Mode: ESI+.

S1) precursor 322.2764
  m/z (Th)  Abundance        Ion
    62.060         10  C2H8NO+
    67.055         22    C5H7+
    79.054         58    C6H7+
    81.070         59    C6H9+
    91.054         40    C7H7+
    93.070        100    C7H9+
    95.086         70   C7H11+
   105.071         40    C8H9+
   107.086         68   C8H11+
   109.101         31   C8H13+
   117.069         24    C9H9+
   119.087         29   C9H11+
   121.101         56   C9H13+
   123.082         17
   123.116         21 C9H15+ (loss of C11H21NO2)
   131.086         26 C10H11+ (loss of C10H25NO2)
   133.103         21 C10H13+ (loss of C10H23NO2)
   135.118         52
   145.102         23 C11H13+ (loss of C9H23NO2)
   147.117         18 C11H15+ (loss of C9H21NO2)
   149.134         36
   159.116         17 C12H15+ (loss of C8H21NO2)
   161.135         13
   173.134         18 C13H17+ (loss of C7H19NO2)
   187.147         10
   261.223         15 C18H29O+ (loss of C2H7NO)
   304.266         37
   305.262         12
Assignment: Ion C20H36NO2+; neutral C20H35NO2, RDBE 4; structure open. Elutes at 6.6 min.

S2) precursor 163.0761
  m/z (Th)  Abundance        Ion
    77.039         29 C6H5+ (loss of C4H6O2)
    95.050         12 C6H7O+ (loss of C4H4O)
   105.034        100 C7H5O+ (loss of C3H6O)
   106.038          5
Assignment: Ion formula C10H11O2+; adduct and structure open. Elutes at 6.6 min.
Structure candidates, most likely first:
Allyl benzoate, C=CCOC(=O)c1ccccc1 as [M+H]+ 0.26
Benzoylacetone, CC(=O)CC(=O)c1ccccc1 as [M+H]+ 0.11
3-hydroxypropyl benzoate, O=C(OCCCO)c1ccccc1 as [M+H-H2O]+ 0.06
none of these 0.57

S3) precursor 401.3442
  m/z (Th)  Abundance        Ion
    97.064          5   C6H9O+
    99.044          6  C5H7O2+
   109.101          7   C8H13+
   113.061          5  C6H9O2+
   121.064          4
   121.102          4   C9H13+
   123.043         15  C7H7O2+
   123.081          9
   137.060        100  C8H9O2+
   138.062          7
   139.076          5 C8H11O2+
   149.096          5 C10H13O+
   151.076         10 C9H11O2+
   163.075         10 C10H11O2+
   165.093          4
   169.087          4
   177.091         34 C11H13O2+
   178.094          5
   179.108          4
   183.067          4
   191.107          7 C12H15O2+
   193.083          4
   197.081          7
   207.098          4
   211.093          4
   255.120          7
   267.121          4
   399.204          7
Assignment: Ion formula C27H45O2+; adduct and structure open. Elutes at 8.2 min.
Structure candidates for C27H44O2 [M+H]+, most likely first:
CC(=CCCC1(C)CCc2cc(O)cc(C)c2O1)CCCC(C)CCCC(C)C 0.30
none of these 0.70

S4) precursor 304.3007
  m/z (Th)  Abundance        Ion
    91.054         91    C7H7+
    92.058          9
    93.068          6    C7H9+
    95.086          6   C7H11+
    97.064          8
   105.070          6 C8H9+ (loss of C13H29N)
   109.063          4
   111.043          9
   113.062          6
   119.088         10
   121.101          8 C9H13+ (loss of C12H25N)
   123.079         19
   147.079          4
   147.115          8 C11H15+ (loss of C10H23N)
   153.093          5
   157.098          4
   161.095          5
   161.131          5 C12H17+ (loss of C9H21N)
   165.094          5
   173.137          5
   175.026          4
   180.101          9
   209.120          4
   212.237         93 C14H30N+ (loss of C7H8)
   213.241         11
   304.302        100 C21H38N+ (precursor)
Assignment: Benzododecinium, CCCCCCCCCCCC[N+](C)(C)Cc1ccccc1 or a close isomer (C21H38N, [M]+). Class: Benzene and substituted derivatives. Elutes at 6.4 min.
Structure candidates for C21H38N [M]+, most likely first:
Benzododecinium, CCCCCCCCCCCC[N+](C)(C)Cc1ccccc1 0.46
none of these 0.54

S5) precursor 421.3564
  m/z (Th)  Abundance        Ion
    71.086         15   C5H11+
    81.069          7    C6H9+
    85.103         31   C6H13+
    89.061        100
    95.088          8
    97.065          7   C6H9O+
    99.118          7
   101.060          8  C5H9O2+
   109.103          8
   121.063          7   C8H9O+
   121.100         11   C9H13+
   123.080          9
   133.087         88
   134.087          7
   137.059          9  C8H9O2+
   137.097          7  C9H13O+
   139.077          7
   149.133          9  C11H17+
   151.097          8 C6H15O4+
   175.151          8
   177.115         22
   178.114          7
   195.125         19
   239.151         20
   249.110          7
   419.277         11
   419.321          9
   421.357          8
Assignment: C23H49O6+; most likely C23H48O6 as [M+H]+. No structure assigned. Elutes at 7.2 min.
Structure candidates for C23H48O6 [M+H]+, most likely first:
2-[2-[2-[2-(2-tridecoxyethoxy)ethoxy]ethoxy]ethoxy]ethanol, CCCCCCCCCCCCCOCCOCCOCCOCCOCCO 0.47
CC(C)CC(C)CC(C)CC(C)COCCOCCOCCOCCOCCO 0.04
none of these 0.49

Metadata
Species: Homo sapiens
Instrument: maXis
Method: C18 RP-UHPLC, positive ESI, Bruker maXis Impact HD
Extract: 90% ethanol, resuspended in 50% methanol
Material: feces (swab extract)
Study: feeding study
